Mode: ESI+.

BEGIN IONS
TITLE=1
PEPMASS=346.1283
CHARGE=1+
121.0285 11 C7H5O2+
147.0443 62 C9H7O2+
223.0753 26 C15H11O2+
237.0909 20 C16H13O2+
249.0914 10 C17H13O2+
251.0702 100 C16H11O3+
252.0735 22
265.0858 30 C17H13O3+
283.0963 32 C17H15O4+
293.0807 68 C18H13O4+
294.0840 17
295.0968 38
311.0914 55 C18H15O5+
329.1015 11 C18H17O6+
END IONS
The ion is C18H20NO6+. (p = 0.99). Elutes at 3.1 min.

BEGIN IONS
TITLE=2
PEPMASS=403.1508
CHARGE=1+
58.0655 5 C3H8N+
70.0654 3
84.0809 10 C5H10N+
98.0965 72 C6H12N+
99.0998 3
112.1122 25 C7H14N+
126.1279 100 C8H16N+
127.1312 9
142.1228 2
260.0197 3
290.0302 3
306.0267 4
403.1507 95 C21H27N2O2S2+ precursor
END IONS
C21H27N2O2S2+; most likely C21H26N2O2S2 as [M+H]+. No structure assigned. (p = 0.89). Elutes at 3.1 min.
Structure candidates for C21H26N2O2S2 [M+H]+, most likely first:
- Sulforidazine, CN1CCCCC1CCN1c2ccccc2Sc2ccc(S(C)(=O)=O)cc21, p=0.21
- CN1CCCCC1CCN1c2ccccc2S(=O)c2ccc(S(C)=O)cc21, p=0.05
- other, p=0.74

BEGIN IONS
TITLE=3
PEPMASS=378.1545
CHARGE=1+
121.0285 12 C7H5O2+
123.0442 14 C7H7O2+
147.0442 23 C9H7O2+
179.0704 13 C10H11O3+
231.0651 28 C13H11O4+
237.0910 6 C16H13O2+
249.0757 5 C13H13O5+
283.0963 41 C17H15O4+
284.0997 10
307.0965 30 C19H15O4+
308.0998 7
325.1069 100 C19H17O5+
326.1102 21
343.1174 22 C19H19O6+
END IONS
C19H24NO7+; most likely C19H20O7 as [M+NH4]+. No structure assigned. (p = 0.95). Elutes at 3.2 min.

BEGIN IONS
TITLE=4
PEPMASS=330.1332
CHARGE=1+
91.8873 4
91.8895 4
120.0809 100 C8H10N+
121.0842 11
123.0441 41 C7H7O2+
123.0807 5 C8H11O+
137.0602 5 C8H9O2+
149.0596 5 C9H9O2+
165.0551 5 C9H9O3+
166.0863 64 C9H12NO2+
167.0896 9
193.0981 4
284.1282 5 C17H18NO3+
295.0968 4 C18H15O4+
END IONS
C18H20NO5+; most likely C18H19NO5 as [M+H]+. No structure assigned. (p = 0.97). Elutes at 3.2 min.
Structure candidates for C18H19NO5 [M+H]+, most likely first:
- O=C(CCc1ccc(O)c(O)c1)NC(Cc1ccccc1)C(=O)O (in silico), p=0.19
- other, p=0.81

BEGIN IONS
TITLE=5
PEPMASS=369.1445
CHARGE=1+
123.0442 24 C7H7O2+
130.0654 7 C9H8N+
132.0811 2 C9H10N+
146.0602 14 C9H8NO+
159.0917 43 C10H11N2+
160.0950 4
165.0547 3 C9H9O3+
170.0601 3 C11H8NO+
187.0869 3 C11H11N2O+
188.0709 100 C11H10NO2+
189.0743 13
205.0974 29 C11H13N2O2+
206.1009 3
323.1390 10 C19H19N2O3+
END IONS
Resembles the [M+H]+ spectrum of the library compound (O=C(CCc1ccccc1)NC(Cc1c[nH]c2ccccc12)C(=O)O, m/z 337.1547); the precursor differs by +O2. So [M+H]+ of C20H20N2O5. Likely change: two more oxygens. The scaffold is a hypothesis. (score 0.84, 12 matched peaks). Elutes at 3.3 min.

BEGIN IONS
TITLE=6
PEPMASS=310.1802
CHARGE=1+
81.0336 3
91.8891 6
93.9006 2
97.0648 2
111.0806 2
126.0915 2
183.0808 100 C13H11O+
184.0842 16
184.0914 3
217.1228 3
250.1780 14
303.7895 2
310.1802 97 C20H24NO2+ precursor
END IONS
The ion is C20H24NO2+. Class: Benzene and substituted derivatives. (p = 0.95). Elutes at 3.3 min.

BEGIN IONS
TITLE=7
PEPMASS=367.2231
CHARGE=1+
59.0492 5 C3H7O+
110.0602 6 C6H8NO+
126.0916 7 C7H12NO+
138.0917 17 C8H12NO+
140.1073 4 C8H14NO+
154.1227 4 C9H16NO+
184.0973 11 C9H14NO3+
184.1336 100 C10H18NO2+
185.1370 12
188.0709 5 C11H10NO2+
303.1704 4
321.1807 4
349.2128 4
367.2250 14 C19H31N2O5+ precursor
END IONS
Formula C19H30N2O5 ([M+H]+), rings plus double bonds: 6. No structure assigned. Elutes at 3.3 min.

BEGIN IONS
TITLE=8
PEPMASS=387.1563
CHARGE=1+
58.0656 4 C3H8N+
70.0654 2
98.0965 94 C6H12N+
99.0998 6
126.1280 92 C8H16N+
127.1313 8
178.0842 5
205.0713 6 C9H17OS2+
244.0253 2
246.1100 8
372.1322 10 C20H24N2OS2+•
387.1560 100 C21H27N2OS2+ precursor
END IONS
C21H27N2OS2+; most likely C21H26N2OS2 as [M+H]+. No structure assigned. (p = 0.97). Elutes at 3.3 min.
Structure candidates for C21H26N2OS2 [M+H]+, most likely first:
- mesoridazine, CN1CCCCC1CCN1c2ccccc2Sc2ccc([S+](C)[O-])cc21, p=0.30
- CSc1ccc2c(c1)N(CCC1CCCCN1C)c1ccccc1[S+]2[O-], p=0.21
- CSc1ccc2c(c1)N(CCC1CCCCN1C)c1ccc(O)cc1S2, p=0.19
- CSC1C=CC2=C(C1=O)N(CCC1CCCCN1C)c1ccccc1S2, p=0.09
- other, p=0.21

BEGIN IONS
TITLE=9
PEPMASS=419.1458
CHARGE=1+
81.0700 11 C6H9+
96.0808 11 C6H10N+
98.0965 17 C6H12N+
114.0915 82 C6H12NO+
119.0493 12 C8H7O+
123.1170 23 C9H15+
126.1279 6 C8H16N+
142.1229 100 C8H16NO+
143.1262 7
163.0754 48 C10H11O2+
220.1333 50 C13H18NO2+
290.0304 8 C14H12NO2S2+
401.1349 6 C21H25N2O2S2+
419.1457 60 C21H27N2O3S2+ precursor
END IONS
C21H27N2O3S2+; most likely C21H26N2O3S2 as [M+H]+. No structure assigned. (p = 0.92). Elutes at 3.3 min.

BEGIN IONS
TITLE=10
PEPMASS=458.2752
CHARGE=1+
81.0701 7 C6H9+
84.0809 6 C5H10N+
99.0440 5 C5H7O2+
101.0234 8 C4H5O3+
102.0915 7 C5H12NO+
123.1170 27 C9H15+
129.0549 12 C6H9O3+
173.0811 21 C8H13O4+
174.0845 2
190.1078 5 C8H16NO4+
230.1387 100 C11H20NO4+
231.1420 14
256.1546 4 C13H22NO4+
458.2749 16 C23H40NO8+ precursor
END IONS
C23H40NO8+; most likely C23H39NO8 as [M+H]+. No structure assigned. (p = 0.93). Elutes at 3.4 min.
Structure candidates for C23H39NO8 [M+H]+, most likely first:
- CCOC(=O)CCC(=O)OCCN1C(C)(C)CC(OC(=O)CCC(=O)OCC)CC1(C)C (in silico), p=0.22
- other, p=0.78

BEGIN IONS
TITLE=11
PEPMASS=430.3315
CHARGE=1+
81.0337 3 C5H5O+
90.9767 5
91.8896 2
100.0758 4 C5H10NO+
128.0708 31 C6H10NO2+
129.0741 3
140.1073 2 C8H14NO+
147.1174 2 C11H15+
156.1021 2 C8H14NO2+
158.9643 4
161.1325 6 C12H17+
226.9510 2
273.2212 3 C19H29O+
430.3316 100 C27H44NO3+ precursor
END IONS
The ion is C27H44NO3+. (p = 0.96). Elutes at 3.4 min.

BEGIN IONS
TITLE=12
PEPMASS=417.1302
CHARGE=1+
112.0758 70 C6H10NO+
140.1072 29 C8H14NO+
260.0196 8 C13H10NOS2+
261.9994 12 C12H8NO2S2+
274.0352 6 C14H12NOS2+
275.0065 12 C13H9NO2S2+•
277.0226 32 C13H11NO2S2+•
278.0261 8
290.0302 30 C14H12NO2S2+
291.0337 6
354.1397 12 C20H22N2O2S+•
400.1271 25 C21H24N2O2S2+•
402.1063 6
417.1300 100 C21H25N2O3S2+ precursor
END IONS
C21H25N2O3S2+; most likely C21H24N2O3S2 as [M+H]+. No structure assigned. (p = 0.94). Elutes at 3.4 min.

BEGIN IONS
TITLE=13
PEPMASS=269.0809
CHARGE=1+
91.8892 1
97.0647 1
111.0440 1
115.0756 1
153.0549 1
241.0859 38 C15H13O3+
242.0893 8
269.0808 100 C16H13O4+ precursor
END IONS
The ion is C16H13O4+. (p = 0.96). Elutes at 3.5 min.
Structure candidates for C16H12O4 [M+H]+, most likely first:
- Cc1coc2c1C(=O)C(=O)c1c-2ccc2c1COCC2, p=0.04
- 3,6-dihydroxy-1,7-dimethylphenanthrene-9,10-dione, Cc1cc2c(cc1O)-c1cc(O)cc(C)c1C(=O)C2=O, p=0.03
- COc1c2cccc(C)c2c(C=O)c2c(C=O)coc12, p=0.03
- other, p=0.90

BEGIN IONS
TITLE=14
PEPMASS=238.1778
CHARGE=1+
59.0495 3 C3H7O+
73.0286 3 C3H5O2+
89.0597 9
91.8894 6
95.0855 4 C7H11+
97.0647 3 C6H9O+
101.0598 3 C5H9O2+
121.1014 5 C9H13+
123.0806 16 C8H11O+
133.0862 4
146.0603 5
147.0682 6
163.0753 3
238.1777 100 C12H25NNaO2+ precursor
END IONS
The ion is C12H25NNaO2+. Another ion of the same compound would help confirm this. (p = 0.98). Elutes at 3.6 min.

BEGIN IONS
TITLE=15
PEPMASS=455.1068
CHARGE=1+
91.8895 1
134.0579 4 C6H9NNaO+
135.0657 39 C5H11O4+
136.0690 2
148.0733 2 C7H11NNaO+
162.0889 5 C8H13NNaO+
163.0969 6 C7H15O4+
167.0554 4
195.0873 1
314.9994 6 C13H10NNaO3S2+•
316.0045 1
455.1068 100 C21H24N2NaO4S2+ precursor
END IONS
C21H24N2NaO4S2+; most likely C21H24N2O4S2 as [M+Na]+. No structure assigned. Class: Benzothiazines. Another ion of the same compound would help confirm this. (p = 0.91). Elutes at 3.7 min.

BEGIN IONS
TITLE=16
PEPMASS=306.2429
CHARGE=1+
57.0703 1
59.0496 1
69.0702 2 C5H9+
80.0496 26 C5H6N+
81.0531 1
83.0856 2 C6H11+
86.0965 1 C5H12N+
90.9766 3
97.1010 1 C7H13+
113.0597 1 C6H9O2+
121.1012 1 C9H13+
126.1279 3 C8H16N+
167.0855 11 C13H11+
306.2427 100 C19H32NO2+ precursor
END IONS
The ion is C19H32NO2+. (p = 1.00). Elutes at 3.8 min.

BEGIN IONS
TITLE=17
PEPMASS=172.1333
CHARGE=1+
67.0546 47 C5H7+
95.0855 10 C7H11+
100.1121 44
109.1013 100 C8H13+
110.1045 8
119.0857 8 C9H11+
122.0193 9
128.1435 10
130.9667 9
137.0964 9 C9H13O+
148.9771 11
150.0144 13
154.1226 16 C9H16NO+
155.1067 19 C9H15O2+
END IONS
The ion is C9H18NO2+. (p = 1.00). Elutes at 3.8 min.

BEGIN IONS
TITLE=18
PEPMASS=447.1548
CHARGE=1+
81.0336 100 C5H5O+
82.0368 6
90.9767 5
130.0653 17 C9H8N+
163.0390 61 C9H7O3+
163.0755 12 C10H11O2+
172.0968 15 C8H14NO3+
196.0760 11 C13H10NO+
220.1333 12
222.0911 9 C15H12NO+
268.0966 17 C16H14NO3+
285.1232 15 C16H17N2O3+
359.1396 7 C22H19N2O3+
401.1491 6 C24H21N2O4+
END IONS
C25H23N2O6+; most likely C25H22N2O6 as [M+H]+. No structure assigned. (p = 0.95). Elutes at 3.9 min.
Structure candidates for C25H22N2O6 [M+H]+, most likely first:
- O=C(O)C(Cc1c[nH]c2ccccc12)N(Cc1ccco1)C(=O)C=Cc1ccc(O)c(O)c1 (in silico), p=0.22
- other, p=0.78

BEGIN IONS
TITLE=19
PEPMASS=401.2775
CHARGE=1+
69.0338 9 C4H5O+
90.9767 7
91.8873 6
105.0699 25 C8H9+
119.0494 58 C8H7O+
123.0417 9 C5H8NaO2+
128.9538 16
133.1494 7
184.8333 5
252.2856 5
260.9330 6
321.7737 6
363.2549 6
401.2769 100 C22H38N2NaO3+ precursor
END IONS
The ion is C22H38N2NaO3+. Another ion of the same compound would help confirm this. (p = 0.92). Elutes at 3.9 min.

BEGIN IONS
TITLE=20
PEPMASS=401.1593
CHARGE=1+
69.0338 9 C4H5O+
90.9766 4
105.0700 18 C8H9+
109.1012 3
111.0442 5 C6H7O2+
119.0493 100 C8H7O+
120.0528 9
121.0652 4
128.9536 6
129.0548 4
191.0403 3
240.7483 3
265.1072 7 C14H17O5+
342.9825 3
END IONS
C22H25O7+; most likely C22H24O7 as [M+H]+. No structure assigned. Class: Benzene and substituted derivatives. (p = 0.92). Elutes at 4.0 min.

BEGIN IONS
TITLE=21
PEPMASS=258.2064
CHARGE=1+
69.0702 13 C5H9+
81.0700 16 C6H9+
83.0857 20 C6H11+
95.0855 18 C7H11+
97.1013 12 C7H13+
109.1012 21 C8H13+
121.1013 12 C9H13+
123.1170 9 C9H15+
135.1169 8 C10H15+
177.1639 8 C13H21+
194.1908 23 C13H24N+
222.1853 12 C14H24NO+
240.1957 100 C14H26NO2+
241.1993 16
END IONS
C14H28NO3+; most likely C14H27NO3 as [M+H]+. No structure assigned. Class: Fatty Acyls. (p = 0.98). Elutes at 4.1 min.
Structure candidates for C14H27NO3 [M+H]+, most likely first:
- 14-amino-14-oxotetradecanoic acid, NC(=O)CCCCCCCCCCCCC(=O)O (in silico), p=0.16
- other, p=0.84

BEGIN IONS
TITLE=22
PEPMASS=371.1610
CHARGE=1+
58.0656 5 C3H8N+
90.9766 3
98.0965 63 C6H12N+
99.0998 4
126.1279 100 C8H16N+
127.1312 8
258.0404 3
371.1609 49 C21H27N2S2+ precursor
END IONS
[M+H]+ of C21H26N2S2: Thioridazine, CSc1ccc2c(c1)N(CCC1CCCCN1C)c1ccccc1S2. Class: Benzothiazines. (p = 0.90). Elutes at 4.1 min.
Structure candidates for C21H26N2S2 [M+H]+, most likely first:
- Thioridazine, CSc1ccc2c(c1)N(CCC1CCCCN1C)c1ccccc1S2, p=0.90
- other, p=0.10

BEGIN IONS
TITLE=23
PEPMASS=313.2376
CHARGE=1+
58.0656 14
64.9778 11
85.1013 26 C6H13+
86.0601 62
90.9767 11
95.0855 13 C7H11+
112.0759 10
113.0963 32 C7H13O+
121.1015 15 C9H13+
123.1170 100 C9H15+
139.1121 12 C9H15O+
168.1384 35
277.2163 17 C18H29O2+
295.2267 21 C18H31O3+
END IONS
The ion is C18H33O4+. (p = 0.97). Elutes at 4.1 min.
Structure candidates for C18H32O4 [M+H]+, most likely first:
- 10,12-dioxooctadecanoic acid, CCCCCCC(=O)CC(=O)CCCCCCCCC(=O)O, p=0.25
- other, p=0.75

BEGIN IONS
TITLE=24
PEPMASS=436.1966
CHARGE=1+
69.0339 5 C4H5O+
81.0337 2
111.0444 4
119.0493 100 C8H7O+
120.0527 13
129.0547 8 C6H9O3+
137.0603 2
265.1064 11 C14H17O5+
283.1170 10 C14H19O6+
END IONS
C22H30NO8+; most likely C22H26O8 as [M+NH4]+. No structure assigned. Class: Benzene and substituted derivatives. (p = 0.95). Elutes at 4.1 min.

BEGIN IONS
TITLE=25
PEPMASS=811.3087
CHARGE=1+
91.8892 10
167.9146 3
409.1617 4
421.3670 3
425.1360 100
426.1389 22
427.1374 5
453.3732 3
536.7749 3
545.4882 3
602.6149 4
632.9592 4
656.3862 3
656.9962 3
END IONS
No annotation. Elutes at 4.4 min.

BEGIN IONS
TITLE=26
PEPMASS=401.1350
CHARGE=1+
84.0808 3
112.0758 54 C6H10NO+
113.0791 3
114.0915 7 C6H12NO+
140.1072 37 C8H14NO+
141.1105 3
260.0200 3
261.0276 100 C13H11NOS2+•
262.0309 16
263.0230 6
274.0353 31 C14H12NOS2+
275.0386 5
354.1396 8
401.1350 30 C21H25N2O2S2+ precursor
END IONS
C21H25N2O2S2+; most likely C21H24N2O2S2 as [M+H]+. No structure assigned. Class: Benzothiazines. (p = 0.98). Elutes at 4.5 min.
Structure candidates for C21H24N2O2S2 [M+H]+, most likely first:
- CSc1ccc2c(c1)N(CCC1CCCC(=O)N1C)c1ccc(O)cc1S2 (in silico), p=0.11
- other, p=0.89

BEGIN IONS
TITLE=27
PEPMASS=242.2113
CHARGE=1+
81.0701 28 C6H9+
83.0856 27 C6H11+
90.9767 21
95.0856 37 C7H11+
97.1012 26 C7H13+
106.9506 20
107.0856 16 C8H11+
107.9668 51
109.1012 29 C8H13+
159.9692 23
180.1747 27 C12H22N+
189.1640 20 C14H21+
226.0811 57
226.1799 100 C13H24NO2+
END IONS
The ion is C14H28NO2+. (p = 1.00). Elutes at 4.5 min.

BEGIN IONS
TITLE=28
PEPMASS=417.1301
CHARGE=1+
90.9767 19
105.0702 14 C8H9+
112.0757 100 C6H10NO+
114.0916 11 C6H12NO+
119.0493 10 C8H7O+
121.0654 7 C8H9O+
140.1072 43 C8H14NO+
141.1109 7
246.0410 7 C13H12NS2+
274.0356 37 C14H12NOS2+
275.0388 9
277.0226 36 C13H11NO2S2+•
290.0303 26 C14H12NO2S2+
417.1276 7 C21H25N2O3S2+ precursor
END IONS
C21H25N2O3S2+; most likely C21H24N2O3S2 as [M+H]+. No structure assigned. (p = 0.96). Elutes at 4.5 min.
Structure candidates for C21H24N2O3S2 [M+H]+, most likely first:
- CN1C(=O)CCCC1CCN1c2ccccc2Sc2ccc(S(C)(=O)=O)cc21, p=0.45
- other, p=0.55

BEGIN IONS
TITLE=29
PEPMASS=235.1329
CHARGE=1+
55.0547 7 C4H7+
57.0704 55 C4H9+
71.1033 7
90.9767 9
101.0596 8 C5H9O2+
107.0705 8 C4H11O3+
114.9465 6
119.0493 100 C8H7O+
125.9303 6
172.9776 23
179.0705 36 C10H11O3+
179.1069 10 C11H15O2+
217.1228 8 C14H17O2+
235.1328 74 C14H19O3+ precursor
END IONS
The ion is C14H19O3+. (p = 1.00). Elutes at 4.7 min.

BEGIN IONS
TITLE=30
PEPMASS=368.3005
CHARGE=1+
57.0703 14 C4H9+
71.0858 22 C5H11+
89.0597 100 C4H9O2+
90.0630 5
133.0861 66 C6H13O3+
134.0895 4
151.0966 6 C6H15O4+
177.1122 8 C8H17O4+
195.1230 5 C8H19O5+
239.1488 55 C10H23O6+
240.1522 8
351.2739 17 C18H39O6+
352.2773 4
END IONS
C18H42NO6+; most likely C18H38O6 as [M+NH4]+. No structure assigned. (p = 0.97). Elutes at 4.7 min.
Structure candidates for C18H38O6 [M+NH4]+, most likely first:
- 3,6,9,12,15-Pentaoxatricosan-1-ol, CCCCCCCCOCCOCCOCCOCCOCCO, p=0.29
- CCC(C)CCCCOCCOCCOCCOCCOCCO, p=0.11
- other, p=0.60

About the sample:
Sample origin: Homo sapiens
MS platform: Q Exactive
Preparation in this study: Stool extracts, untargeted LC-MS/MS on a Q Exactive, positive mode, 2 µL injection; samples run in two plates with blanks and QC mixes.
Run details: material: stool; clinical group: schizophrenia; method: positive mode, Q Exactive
Data set: Schizophrenia and aging study
Repository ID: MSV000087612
